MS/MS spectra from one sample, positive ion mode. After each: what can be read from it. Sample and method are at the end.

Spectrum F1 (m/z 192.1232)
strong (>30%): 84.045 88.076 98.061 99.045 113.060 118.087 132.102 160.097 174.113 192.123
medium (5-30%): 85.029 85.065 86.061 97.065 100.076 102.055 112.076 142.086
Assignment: Ion C8H18NO4+, likely [M+H]+ of C8H17NO4; structure open. Estimated probability 0.91. It comes off at 0.9 min.
Fragment ions: 84.045 C4H6NO+ | 85.029 C4H5O2+ | 85.065 C5H9O+ | 86.061 C4H8NO+ | 88.076 C4H10NO+ | 97.065 C6H9O+ | 98.061 C5H8NO+ | 99.045 C5H7O2+ | 100.076 C5H10NO+ | 102.055 C4H8NO2+ | 112.076 C6H10NO+ | 113.060 C6H9O2+ | 118.087 C5H12NO2+ | 132.102 C6H14NO2+ | 142.086 C7H12NO2+ | 160.097 C7H14NO3+ | 174.113 C8H16NO3+ | 192.123 C8H18NO4+ (precursor)

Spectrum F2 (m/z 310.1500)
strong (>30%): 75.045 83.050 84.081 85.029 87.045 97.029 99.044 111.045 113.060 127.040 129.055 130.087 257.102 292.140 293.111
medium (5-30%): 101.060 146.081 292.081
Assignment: The ion is C12H24NO8+. Estimated probability 0.91. It comes off at 0.9 min.
Fragment ions: 75.045 C3H7O2+ | 83.050 C5H7O+ | 84.081 C5H10N+ | 85.029 C4H5O2+ | 87.045 C4H7O2+ | 97.029 C5H5O2+ | 99.044 C5H7O2+ | 101.060 C5H9O2+ | 111.045 C6H7O2+ | 113.060 C6H9O2+ | 127.040 C6H7O3+ | 129.055 C6H9O3+ | 130.087 C6H12NO2+ | 146.081 C6H12NO3+ | 257.102 C12H17O6+ | 292.140 C12H22NO7+

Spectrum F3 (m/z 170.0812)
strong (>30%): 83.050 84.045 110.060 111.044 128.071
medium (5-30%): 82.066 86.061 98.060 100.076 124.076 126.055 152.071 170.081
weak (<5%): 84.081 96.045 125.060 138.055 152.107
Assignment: The ion is C8H12NO3+. Estimated probability 1.00. It comes off at 0.8 min.
Fragment ions: 82.066 C5H8N+ | 83.050 C5H7O+ | 84.045 C4H6NO+ | 86.061 C4H8NO+ | 96.045 C5H6NO+ | 98.060 C5H8NO+ | 100.076 C5H10NO+ | 110.060 C6H8NO+ | 111.044 C6H7O2+ | 124.076 C7H10NO+ | 126.055 C6H8NO2+ | 128.071 C6H10NO2+ | 152.071 C8H10NO2+ | 170.081 C8H12NO3+ (precursor)

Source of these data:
Source given for the study: environmental samples
Instrument: Q Exactive
Preparation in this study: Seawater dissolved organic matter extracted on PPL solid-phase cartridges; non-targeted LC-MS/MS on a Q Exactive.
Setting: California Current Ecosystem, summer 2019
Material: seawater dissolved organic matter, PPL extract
Extract: PPL solid-phase extraction
Project: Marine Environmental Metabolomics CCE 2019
